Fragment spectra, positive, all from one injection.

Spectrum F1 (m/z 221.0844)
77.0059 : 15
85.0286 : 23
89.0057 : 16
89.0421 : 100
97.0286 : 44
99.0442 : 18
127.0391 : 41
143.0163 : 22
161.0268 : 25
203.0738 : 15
Ion formula C9H17O4S+; adduct and structure open. Class: Organooxygen compounds. Estimated probability 1.00. tR 56 s.
Peaks: 77.0059 C2H5OS+; 85.0286 C4H5O2+; 89.0057 C3H5OS+; 89.0421 C4H9S+; 97.0286 C5H5O2+; 99.0442 C5H7O2+; 127.0391 C6H7O3+; 143.0163 C6H7O2S+; 161.0268 C6H9O3S+; 203.0738 C9H15O3S+

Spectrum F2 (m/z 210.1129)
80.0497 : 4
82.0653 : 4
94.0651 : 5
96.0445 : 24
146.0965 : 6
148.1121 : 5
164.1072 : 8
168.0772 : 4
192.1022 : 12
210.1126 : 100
Ion formula C11H16NO3+; adduct and structure open. Estimated probability 0.98. tR 124 s.
Peaks: 80.0497 C5H6N+; 82.0653 C5H8N+; 94.0651 C6H8N+; 96.0445 C5H6NO+; 146.0965 C10H12N+; 148.1121 C10H14N+; 164.1072 C10H14NO+; 192.1022 C11H14NO2+; 210.1126 precursor
Chance of each structure for C11H15NO3 [M+H]+: 6-(2-formylpyrrol-1-yl)hexanoic acid, O=Cc1cccn1CCCCCC(=O)O: 0.14; CCC1C2=CCCN3C(=O)OC(C1O)C23: 0.06; CC1OC(=O)C(n2cccc2CO)C1C (in silico): 0.04; none of these: 0.76

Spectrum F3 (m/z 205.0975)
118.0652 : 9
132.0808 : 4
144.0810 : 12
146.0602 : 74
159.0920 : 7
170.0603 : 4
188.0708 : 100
Putatively Tryptophan (C11H12N2O2, [M+H]+): NC(Cc1c[nH]c2ccccc12)C(=O)O Could also be O=C(O)CNCc1c[nH]c2ccccc12. tR 115 s.
Peaks: 118.0652 C8H8N+; 132.0808 C9H10N+; 144.0810 C10H10N+; 146.0602 C9H8NO+; 159.0920 C10H11N2+; 170.0603 C11H8NO+; 188.0708 C11H10NO2+

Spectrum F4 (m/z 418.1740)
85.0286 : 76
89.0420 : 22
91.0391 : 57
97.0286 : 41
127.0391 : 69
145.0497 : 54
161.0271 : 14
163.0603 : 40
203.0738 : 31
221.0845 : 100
C15H32NO10S+; most likely C15H28O10S as [M+NH4]+. No structure assigned. Class: Organooxygen compounds. Estimated probability 0.96. tR 56 s.
Peaks: 85.0286 C4H5O2+; 89.0420 C4H9S+; 91.0391 C3H7O3+; 97.0286 C5H5O2+; 127.0391 C6H7O3+; 145.0497 C6H9O4+; 161.0271 C6H9O3S+; 163.0603 C6H11O5+; 203.0738 C9H15O3S+; 221.0845 C9H17O4S+
Chance of each structure for C15H28O10S [M+NH4]+: CC(C)SC1OC(CO)C(O)C(O)C1OC1OC(CO)C(O)C(O)C1O: 0.10; CC(C)SC1OC(CO)C(OC2OC(CO)C(O)C(O)C2O)C(O)C1O (in silico): 0.04; none of these: 0.86

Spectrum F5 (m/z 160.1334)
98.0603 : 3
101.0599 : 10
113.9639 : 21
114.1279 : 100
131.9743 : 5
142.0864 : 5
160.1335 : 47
Ion formula C8H18NO2+; adduct and structure open. Estimated probability 1.00. tR 43 s.
Peaks: 101.0599 C5H9O2+; 114.1279 C7H16N+; 160.1335 precursor

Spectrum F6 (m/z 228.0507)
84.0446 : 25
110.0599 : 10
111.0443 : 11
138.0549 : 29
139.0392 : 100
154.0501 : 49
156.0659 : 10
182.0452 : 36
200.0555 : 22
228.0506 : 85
Ion formula C9H10NO6+; adduct and structure open. Estimated probability 0.99. tR 67 s.
Peaks: 84.0446 C4H6NO+; 110.0599 C6H8NO+; 111.0443 C6H7O2+; 138.0549 C7H8NO2+; 139.0392 C7H7O3+; 154.0501 C7H8NO3+; 156.0659 C7H10NO3+; 182.0452 C8H8NO4+; 200.0555 C8H10NO5+; 228.0506 precursor

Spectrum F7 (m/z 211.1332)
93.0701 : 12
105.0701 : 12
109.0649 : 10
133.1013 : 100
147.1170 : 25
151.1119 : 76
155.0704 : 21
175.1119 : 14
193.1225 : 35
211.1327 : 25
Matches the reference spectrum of Jasmonic acid. Formula C12H18O3, ion [M+H]+, structure CCC=CCC1C(=O)CCC1CC(=O)O. tR 139 s.
Peaks: 93.0701 C7H9+; 105.0701 C8H9+; 109.0649 C7H9O+; 133.1013 C10H13+; 147.1170 C11H15+; 151.1119 C10H15O+ from *C1CCC(=O)C1CC=CCC; 155.0704 C8H11O3+ from *CC1C(=O)CCC1CC(=O)O; 175.1119 C12H15O+; 193.1225 C12H17O2+; 211.1327 precursor

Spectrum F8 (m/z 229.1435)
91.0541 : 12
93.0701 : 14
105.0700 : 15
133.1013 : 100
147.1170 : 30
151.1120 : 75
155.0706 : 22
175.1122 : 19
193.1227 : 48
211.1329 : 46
Level 3: related to the [M+H]+ ion of 12-hydroxyjasmonic acid, O=C(O)CC1CCC(=O)C1CC=CCCO, with +H2 (+2.0157 Da). Likely C12H20O4, observed as [M+H]+. Treat the relationship as a lead only. tR 139 s.
Peaks: 91.0541 C7H7+; 93.0701 C7H9+; 105.0700 C8H9+; 133.1013 C10H13+; 147.1170 C11H15+; 151.1120 C10H15O+; 155.0706 C8H11O3+; 175.1122 C12H15O+; 193.1227 C12H17O2+; 211.1329 C12H19O3+

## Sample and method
Sample origin: Mus musculus
Acquired on: Q Exactive
Preparation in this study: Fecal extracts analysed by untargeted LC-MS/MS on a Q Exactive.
Medium: normal chow diet
Treatment: BSH inactive (BSH-)
Material: feces
Project: BSH diet mouse fecal QE
Keywords: bile, bile salt hydrolase, diet, fecal
